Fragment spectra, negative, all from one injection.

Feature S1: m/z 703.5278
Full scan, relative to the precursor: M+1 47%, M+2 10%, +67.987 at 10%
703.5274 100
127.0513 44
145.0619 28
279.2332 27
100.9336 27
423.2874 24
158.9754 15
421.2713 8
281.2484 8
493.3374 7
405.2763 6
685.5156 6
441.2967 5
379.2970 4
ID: Ion formula probably C41H71N2O7-. (p = 0.74). Retention time: 475 s. CE 30.
Peak assignments: 127.0513 = C5H7N2O2- | 145.0619 = C5H9N2O3- | 279.2332 = C18H31O2- | 281.2484 = C18H33O2- | 379.2970 = C22H39N2O3- | 405.2763 = C23H37N2O4- | 421.2713 = C23H37N2O5- | 423.2874 = C23H39N2O5- | 441.2967 = C23H41N2O6- | 685.5156 = C41H69N2O6- | 703.5274 = C41H71N2O7- precursor

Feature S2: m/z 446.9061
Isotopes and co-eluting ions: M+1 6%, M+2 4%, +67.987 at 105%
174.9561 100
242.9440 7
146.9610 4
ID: Not annotated. Retention time: 388 s. CE 30.

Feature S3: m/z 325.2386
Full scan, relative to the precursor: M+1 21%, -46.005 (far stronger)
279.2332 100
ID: The ion is C19H33O4-. (p = 1.00). Retention time: 354 s. CE 30.
Peak assignments: 279.2332 = C18H31O2-

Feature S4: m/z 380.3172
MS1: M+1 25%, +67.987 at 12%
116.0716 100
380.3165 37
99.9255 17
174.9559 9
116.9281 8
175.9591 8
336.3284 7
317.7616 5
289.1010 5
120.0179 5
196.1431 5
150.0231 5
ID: C23H42NO3-; most likely C23H43NO3 as [M-H]-. No structure assigned. Class: Carboxylic acids and derivatives. (p = 0.97). Retention time: 380 s. CE 30.
Peak assignments: 116.0716 = C5H10NO2- | 336.3284 = C22H42NO- | 380.3165 = C23H42NO3- precursor

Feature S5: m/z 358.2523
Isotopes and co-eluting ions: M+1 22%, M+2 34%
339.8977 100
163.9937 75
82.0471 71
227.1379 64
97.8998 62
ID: Not annotated. Retention time: 229 s. CE 30.

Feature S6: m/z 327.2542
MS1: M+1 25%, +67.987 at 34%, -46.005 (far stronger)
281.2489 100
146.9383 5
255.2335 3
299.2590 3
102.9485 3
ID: The ion is C19H35O4-. Class: Fatty Acyls. (p = 0.99). Retention time: 431 s. CE 30.
Peak assignments: 281.2489 = C18H33O2-

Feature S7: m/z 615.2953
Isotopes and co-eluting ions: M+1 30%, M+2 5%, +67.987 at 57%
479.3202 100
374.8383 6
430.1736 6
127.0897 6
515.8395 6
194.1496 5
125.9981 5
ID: Unassigned. Retention time: 460 s. CE 30.

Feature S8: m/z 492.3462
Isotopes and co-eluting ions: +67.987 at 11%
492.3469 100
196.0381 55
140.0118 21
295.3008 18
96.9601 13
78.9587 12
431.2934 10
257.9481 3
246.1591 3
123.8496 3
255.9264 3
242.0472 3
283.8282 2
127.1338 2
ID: The ion is C25H51NO6P-. Class: Glycerophospholipids. (p = 0.98). Retention time: 461 s. CE 30.
Peak assignments: 78.9587 = O3P- | 140.0118 = C2H7NO4P- | 196.0381 = C5H11NO5P- | 295.3008 = C20H39O- | 431.2934 = C23H44O5P- | 492.3469 = C25H51NO6P- precursor

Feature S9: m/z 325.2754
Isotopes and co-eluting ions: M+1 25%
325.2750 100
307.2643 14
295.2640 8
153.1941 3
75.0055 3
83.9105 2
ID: The ion is C20H37O3-. (p = 0.99). Retention time: 213 s. CE 30.
Peak assignments: 295.2640 = C19H35O2- | 307.2643 = C20H35O2- | 325.2750 = C20H37O3- precursor
Chance of each structure for C20H38O3 [M-H]-: 18-(oxiran-2-yl)octadecanoic acid, O=C(O)CCCCCCCCCCCCCCCCCC1CO1: 37% | not listed: 63%

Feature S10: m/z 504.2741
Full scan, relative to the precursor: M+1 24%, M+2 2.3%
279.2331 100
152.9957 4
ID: C24H43NO8P-; most likely C24H44NO8P as [M-H]-. No structure assigned. Class: Glycerophospholipids. (p = 0.99). Retention time: 114 s. CE 30.
Peak assignments: 152.9957 = C3H6O5P- | 279.2331 = C18H31O2-
Chance of each structure for C24H44NO8P [M-H]-: CCCCCC=CCC=CCCCCCCCC(=O)OCC(O)COP(=O)(O)OCCNC=O (in silico): 18% | CCCCC=CCC=CCCCCCCCC(=O)NCCOP(=O)(O)OCC(O)COC(C)=O: 6% | not listed: 76%

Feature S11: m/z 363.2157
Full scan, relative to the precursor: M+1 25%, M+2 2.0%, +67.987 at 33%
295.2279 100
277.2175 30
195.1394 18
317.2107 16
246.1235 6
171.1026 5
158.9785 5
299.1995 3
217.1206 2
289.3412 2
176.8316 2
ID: The ion is C19H32NaO5-. This ion alone may not settle the call. (p = 0.98). Retention time: 120 s. CE 30.
Peak assignments: 171.1026 = C9H15O3- | 195.1394 = C12H19O2- | 277.2175 = C18H29O2- | 295.2279 = C18H31O3- | 317.2107 = C18H30NaO3-

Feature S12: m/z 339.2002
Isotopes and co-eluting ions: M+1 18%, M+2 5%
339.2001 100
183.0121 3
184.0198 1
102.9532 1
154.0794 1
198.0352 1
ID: C19H31O3S-; most likely C19H32O3S as [M-H]-. No structure assigned. Class: Benzene and substituted derivatives. (p = 0.90). Retention time: 176 s. CE 30.
Peak assignments: 154.0794 = C12H10-• | 183.0121 = C8H7O3S- | 184.0198 = C8H8O3S-• | 198.0352 = C9H10O3S-• | 339.2001 = C19H31O3S- precursor
Chance of each structure for C19H32O3S [M-H]-: 4-tridecylbenzenesulfonic acid, CCCCCCCCCCCCCc1ccc(S(=O)(=O)O)cc1: 48% | 4-tridecan-3-ylbenzenesulfonic acid, CCCCCCCCCCC(CC)c1ccc(S(=O)(=O)O)cc1: 4% | 4-(5-methyldodecan-3-yl)benzenesulfonic acid, CCCCCCCC(C)CC(CC)c1ccc(S(=O)(=O)O)cc1: 3% | not listed: 45%

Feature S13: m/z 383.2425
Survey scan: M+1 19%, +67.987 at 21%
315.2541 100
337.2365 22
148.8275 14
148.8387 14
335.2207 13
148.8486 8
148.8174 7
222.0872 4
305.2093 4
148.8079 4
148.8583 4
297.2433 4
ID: The ion is C19H36NaO6-. Class: Fatty Acyls. This ion alone may not settle the call. (p = 0.92). Retention time: 112 s. CE 30.
Peak assignments: 305.2093 = C17H30NaO3- | 315.2541 = C18H35O4- | 335.2207 = C18H32NaO4- | 337.2365 = C18H34NaO4-

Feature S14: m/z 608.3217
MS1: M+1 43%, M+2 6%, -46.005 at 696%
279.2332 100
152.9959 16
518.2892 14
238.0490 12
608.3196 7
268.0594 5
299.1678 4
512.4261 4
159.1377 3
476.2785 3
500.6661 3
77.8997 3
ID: The ion is C28H51NO11P-. This ion alone may not settle the call. (p = 0.92). Retention time: 130 s. CE 30.
Peak assignments: 152.9959 = C3H6O5P- | 238.0490 = C7H13NO6P- | 268.0594 = C8H15NO7P- | 279.2332 = C18H31O2- | 518.2892 = C25H45NO8P- | 608.3196 = C28H51NO11P- precursor

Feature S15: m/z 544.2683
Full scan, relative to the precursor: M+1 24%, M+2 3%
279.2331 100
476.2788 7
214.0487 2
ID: Formula C26H44NO9P ([M-H]-), rings plus double bonds: 6. No structure assigned. Retention time: 143 s. CE 30.
Peak assignments: 279.2331 = C18H31O2-

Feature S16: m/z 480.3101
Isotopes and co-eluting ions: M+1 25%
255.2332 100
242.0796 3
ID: Ion formula probably C23H47NO7P-. (p = 0.74). Retention time: 179 s. CE 30.
Peak assignments: 255.2332 = C16H31O2-

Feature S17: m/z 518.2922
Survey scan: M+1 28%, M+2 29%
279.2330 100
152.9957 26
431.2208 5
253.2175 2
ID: C25H45NO8P-; most likely C25H46NO8P as [M-H]-. No structure assigned. Class: Glycerophospholipids. (p = 0.97). Retention time: 115 s. CE 30.
Peak assignments: 152.9957 = C3H6O5P- | 279.2330 = C18H31O2- | 431.2208 = C21H36O7P-
Chance of each structure for C25H46NO8P [M-H]-: CCCCCC=CCC=CCCCCCCCC(=O)OCC(O)COP(=O)(O)OCCNC(C)=O: 42% | CCCCCC=CCC=CCCCCCCCC(=O)OC(CO)COP(=O)(O)OCCNC(C)=O (in silico): 4% | not listed: 54%

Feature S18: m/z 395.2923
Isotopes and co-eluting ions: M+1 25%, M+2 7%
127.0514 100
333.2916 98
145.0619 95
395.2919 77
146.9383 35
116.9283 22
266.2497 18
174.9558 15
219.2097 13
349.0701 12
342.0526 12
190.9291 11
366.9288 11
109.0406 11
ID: C22H39N2O4-; most likely C22H40N2O4 as [M-H]-. No structure assigned. Class: Carboxylic acids and derivatives. (p = 0.92). Retention time: 167 s. CE 30.
Peak assignments: 109.0406 = C5H5N2O- | 127.0514 = C5H7N2O2- | 145.0619 = C5H9N2O3- | 266.2497 = C17H32NO- | 333.2916 = C21H37N2O- | 395.2919 = C22H39N2O4- precursor

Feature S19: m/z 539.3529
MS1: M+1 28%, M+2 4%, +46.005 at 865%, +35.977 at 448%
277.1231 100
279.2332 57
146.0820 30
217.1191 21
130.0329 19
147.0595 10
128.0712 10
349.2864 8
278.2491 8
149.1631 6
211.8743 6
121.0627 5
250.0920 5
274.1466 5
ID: C29H51N2O5S-; most likely C29H52N2O5S as [M-H]-. No structure assigned. Class: Fatty Acyls. (p = 0.96). Retention time: 321 s. CE 30.
Peak assignments: 121.0627 = C3H9N2O3- | 128.0712 = C6H10NO2- | 130.0329 = C5H8NOS- | 146.0820 = C6H12NO3- | 147.0595 = C5H11N2OS- | 217.1191 = C9H17N2O4- | 250.0920 = C13H16NO2S- | 278.2491 = C18H32NO- | 279.2332 = C18H31O2- | 349.2864 = C21H37N2O2-
Chance of each structure for C29H52N2O5S [M-H]-: CCCCCC=CCC=CCCCCCCCC(=O)SCCNC(=O)CCNC(=O)C(O)C(C)(C)CO (in silico): 14% | CCCCCC=CCC=CCCCCCCCC(=O)OCC(C)(C)C(O)C(=O)NCCC(=O)NCCS (in silico): 5% | not listed: 81%

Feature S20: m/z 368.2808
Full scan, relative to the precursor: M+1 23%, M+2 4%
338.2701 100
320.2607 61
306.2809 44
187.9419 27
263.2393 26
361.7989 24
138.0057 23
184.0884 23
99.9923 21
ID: C21H38NO4-; most likely C21H39NO4 as [M-H]-. No structure assigned. Class: Carboxylic acids and derivatives. (p = 0.91). Retention time: 250 s. CE 30.
Peak assignments: 263.2393 = C18H31O- | 306.2809 = C20H36NO- | 320.2607 = C20H34NO2- | 338.2701 = C20H36NO3-

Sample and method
Organism: Helicoverpa armigera
Acquired on: Thermo Fusion Tribrid Orbitrap
Treatment: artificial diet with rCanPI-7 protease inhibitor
Method: negative mode
Medium: artificial diet
Time: mid response (12-24 h)
Material: whole larvae
This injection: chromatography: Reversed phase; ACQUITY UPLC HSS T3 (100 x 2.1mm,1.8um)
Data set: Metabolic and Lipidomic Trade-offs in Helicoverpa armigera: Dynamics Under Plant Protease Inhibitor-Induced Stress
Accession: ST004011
